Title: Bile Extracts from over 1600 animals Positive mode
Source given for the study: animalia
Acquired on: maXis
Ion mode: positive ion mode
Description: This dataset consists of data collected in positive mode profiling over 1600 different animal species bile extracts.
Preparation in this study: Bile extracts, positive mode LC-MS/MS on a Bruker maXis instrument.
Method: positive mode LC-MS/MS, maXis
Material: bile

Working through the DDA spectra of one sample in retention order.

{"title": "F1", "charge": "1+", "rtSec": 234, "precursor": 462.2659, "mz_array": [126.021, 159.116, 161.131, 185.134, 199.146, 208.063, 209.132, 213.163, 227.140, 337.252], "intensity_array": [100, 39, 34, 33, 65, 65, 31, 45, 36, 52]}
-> Level 3: related to the [M+H-2H2O]+ ion of Taurodeoxycholic acid, CC(CCC(=O)NCCS(=O)(=O)O)C1CCC2C3CCC4CC(O)CCC4(C)C3CC(O)C12C, with -H2 (-2.0157 Da). Ion formula C26H40NO4S+. The formula is firmer than the structure.
Assigned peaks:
126.021: C2H8NO3S+
159.116: C12H15+
161.131: C12H17+
185.134: C11H21S+
199.146: C15H19+
208.063: C7H14NO4S+
209.132: C16H17+
213.163: C16H21+
227.140: C16H19O+

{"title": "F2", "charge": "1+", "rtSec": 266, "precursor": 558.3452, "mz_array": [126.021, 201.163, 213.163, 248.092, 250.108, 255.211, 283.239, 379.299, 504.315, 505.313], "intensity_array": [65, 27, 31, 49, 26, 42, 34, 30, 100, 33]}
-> Ion C29H52NO7S+, likely [M+H]+ of C29H51NO7S; structure open. Estimated probability 0.81.
Assigned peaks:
126.021: C2H8NO3S+
201.163: C15H21+
213.163: C16H21+
283.239: C21H31+
504.315: C29H46NO4S+ (loss of 3 H2O)
505.313: C26H49O7S+ (loss of C3H3N)
Structure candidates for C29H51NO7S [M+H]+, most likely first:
CC(CCCC(C)C1C(O)CC2C3C(O)CC4CC(O)CCC4(C)C3CCC21C)C(=O)NCCS(=O)(=O)O (in silico): 0.11
CC(CCCC(C)C1CCC2C3C(O)CC4CC(O)CCC4(C)C3CC(O)C12C)C(=O)NCCS(=O)(=O)O: 0.11
CC(CCCC(C)C1CCC2C3C(O)CC4CC(O)CC(O)C4(C)C3CCC12C)C(=O)NCCS(=O)(=O)O: 0.04
not listed: 0.74

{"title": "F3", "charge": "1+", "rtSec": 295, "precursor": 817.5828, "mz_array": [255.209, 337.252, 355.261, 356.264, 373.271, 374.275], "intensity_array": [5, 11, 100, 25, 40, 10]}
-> Composition C48H81O10+; not identified further. Likely class: Steroids and steroid derivatives. Estimated probability 1.00.
Assigned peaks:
255.209: C19H27+
337.252: C24H33O+
355.261: C24H35O2+
373.271: C24H37O3+

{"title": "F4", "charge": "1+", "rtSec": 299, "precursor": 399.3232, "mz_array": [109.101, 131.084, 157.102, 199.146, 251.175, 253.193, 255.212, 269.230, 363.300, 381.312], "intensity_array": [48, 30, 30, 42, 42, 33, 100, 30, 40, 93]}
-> Composition C27H43O2+; not identified further. Estimated probability 0.97.
Assigned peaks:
109.101: C8H13+
131.084: C10H11+
157.102: C12H13+
199.146: C15H19+
253.193: C19H25+
255.212: C19H27+
363.300: C27H39+ (loss of 2 H2O)
381.312: C27H41O+ (loss of H2O)
Structure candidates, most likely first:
Secalciferol, C=C1CCC(O)CC1=CC=C1CCCC2(C)C1CCC2C(C)CCC(O)C(C)(C)O as [M+H-H2O]+: 0.06
CC(C)C(=O)C=CC(C)C1CCC2C3CC=C4CC(O)CCC4(C)C3CCC12C as [M+H]+: 0.04
CC(C=CCC(C)(C)O)C1CCC2C3=CC=C4CC(O)CCC4(C)C3CCC21C as [M+H]+: 0.04
not listed: 0.86

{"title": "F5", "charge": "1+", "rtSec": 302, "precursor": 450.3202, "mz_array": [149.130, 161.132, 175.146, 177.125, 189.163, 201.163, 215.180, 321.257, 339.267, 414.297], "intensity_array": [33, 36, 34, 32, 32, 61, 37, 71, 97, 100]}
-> C26H43NO5, [M+H]+: Glycoursodeoxycholic acid or an isomer (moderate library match). CC(CCC(=O)NCC(=O)O)C1CCC2C3C(O)CC4CC(O)CCC4(C)C3CCC12C Could also be glycodeoxycholic acid (CC(CCC(=O)NCC(=O)O)C1CCC2C3CCC4CC(O)CCC4(C)C3CC(O)C12C).
Assigned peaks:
161.132: C12H17+
175.146: C13H19+
177.125: C12H17O+
189.163: C14H21+
201.163: C15H21+
215.180: C16H23+
321.257: C24H33+
339.267: C24H35O+
414.297: C26H40NO3+ (loss of 2 H2O)

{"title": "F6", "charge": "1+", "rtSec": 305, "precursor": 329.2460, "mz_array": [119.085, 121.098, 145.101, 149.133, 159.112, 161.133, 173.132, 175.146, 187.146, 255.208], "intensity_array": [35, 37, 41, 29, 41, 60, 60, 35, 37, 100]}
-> Composition C22H33O2+; not identified further. Estimated probability 1.00.
Assigned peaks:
119.085: C9H11+
145.101: C11H13+
149.133: C11H17+
161.133: C12H17+
173.132: C13H17+
175.146: C13H19+
187.146: C14H19+
255.208: C19H27+ (loss of C3H6O2)

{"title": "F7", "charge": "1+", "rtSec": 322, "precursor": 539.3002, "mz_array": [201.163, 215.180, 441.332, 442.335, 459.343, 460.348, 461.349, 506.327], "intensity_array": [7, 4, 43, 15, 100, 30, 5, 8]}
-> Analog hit: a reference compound | CC(CCCC(C)(O)COS(=O)(=O)O)C1CCC2C3C(O)CC4CC(O)CCC4(C)C3CC(O)C12C | [M+Na]+ | delta -15.9949 | -O. Ion C27H48NaO7S+, neutral C27H48O7S. Suggests one oxygen fewer (a deoxy form). The scaffold is a hypothesis.
Assigned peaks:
441.332: C27H46NaO3+ (loss of H2O4S)
459.343: C27H48NaO4+ (loss of SO3)

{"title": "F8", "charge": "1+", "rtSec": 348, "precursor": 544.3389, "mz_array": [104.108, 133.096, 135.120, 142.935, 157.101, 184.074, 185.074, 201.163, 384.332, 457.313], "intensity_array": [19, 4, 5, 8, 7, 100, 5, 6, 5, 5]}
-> [M+H]+ of LPC 20:4, C28H50NO7P (rule-based lipid annotation).
Assigned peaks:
104.108: C5H14NO+
157.101: C12H13+
201.163: C15H21+

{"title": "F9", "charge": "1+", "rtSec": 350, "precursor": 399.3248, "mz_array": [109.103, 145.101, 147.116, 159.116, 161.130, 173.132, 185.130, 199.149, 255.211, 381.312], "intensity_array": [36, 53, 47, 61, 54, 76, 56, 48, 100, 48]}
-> Composition C27H43O2+; not identified further. Estimated probability 0.98.
Assigned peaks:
145.101: C11H13+
147.116: C11H15+
159.116: C12H15+
161.130: C12H17+
173.132: C13H17+
185.130: C14H17+
199.149: C15H19+
255.211: C19H27+
381.312: C27H41O+ (loss of H2O)

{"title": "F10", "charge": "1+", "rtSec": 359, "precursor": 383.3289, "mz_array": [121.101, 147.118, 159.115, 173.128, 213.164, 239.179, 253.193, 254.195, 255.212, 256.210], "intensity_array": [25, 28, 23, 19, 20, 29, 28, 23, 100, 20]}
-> Composition C27H43O+; not identified further. Estimated probability 1.00.
Assigned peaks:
121.101: C9H13+
147.118: C11H15+
159.115: C12H15+
213.164: C16H21+
239.179: C18H23+
253.193: C19H25+
255.212: C19H27+

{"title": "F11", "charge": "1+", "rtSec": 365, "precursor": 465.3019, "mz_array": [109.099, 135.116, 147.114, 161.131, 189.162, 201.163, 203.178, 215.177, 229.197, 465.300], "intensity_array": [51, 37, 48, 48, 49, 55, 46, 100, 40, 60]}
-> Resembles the [M+H-2H2O]+ spectrum of 5beta-Cholestane-3alpha,7alpha,26-triol (CC(CO)CCCC(C)C1CCC2C3C(O)CC4CC(O)CCC4(C)C3CCC12C, m/z 385.3465); the precursor differs by +O3S. Ion formula C27H45O4S+. Likely change: sulfate added. Treat the relationship as a lead only.
Assigned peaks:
109.099: C8H13+
135.116: C10H15+
147.114: C11H15+
161.131: C12H17+
189.162: C14H21+
201.163: C15H21+
203.178: C15H23+
215.177: C16H23+
229.197: C14H29S+
465.300: C27H45O4S+ precursor

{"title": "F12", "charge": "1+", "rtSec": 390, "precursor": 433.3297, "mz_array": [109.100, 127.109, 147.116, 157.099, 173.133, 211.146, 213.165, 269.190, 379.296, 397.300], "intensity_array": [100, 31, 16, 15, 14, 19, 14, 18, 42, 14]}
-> Composition C27H45O4+; not identified further. Estimated probability 0.97.
Assigned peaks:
109.100: C8H13+
127.109: C8H15O+
147.116: C11H15+
157.099: C12H13+
173.133: C13H17+
211.146: C16H19+
213.165: C16H21+
379.296: C27H39O+ (loss of 3 H2O)
Structure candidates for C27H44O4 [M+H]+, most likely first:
Calcitetrol, C=C1C(=CC=C2CCCC3(C)C2CCC3C(C)CCC(O)C(C)(C)O)CC(O)CC1O: 0.27
1alpha,23S,25-trihydroxycholecalciferol, C=C1C(=CC=C2CCCC3(C)C2CCC3C(C)CC(O)CC(C)(C)O)CC(O)CC1O: 0.16
1-alpha-25,26-dihydroxy-vitamin D3, C=C1C(=CC=C2CCCC3(C)C2CCC3C(C)CCCC(C)(O)CO)CC(O)CC1O: 0.06
C=C1C(=CC=C2CCCC3(C)C2CCC3C(C)(O)CCC(O)C(C)C)CC(O)CC1O: 0.06
not listed: 0.45
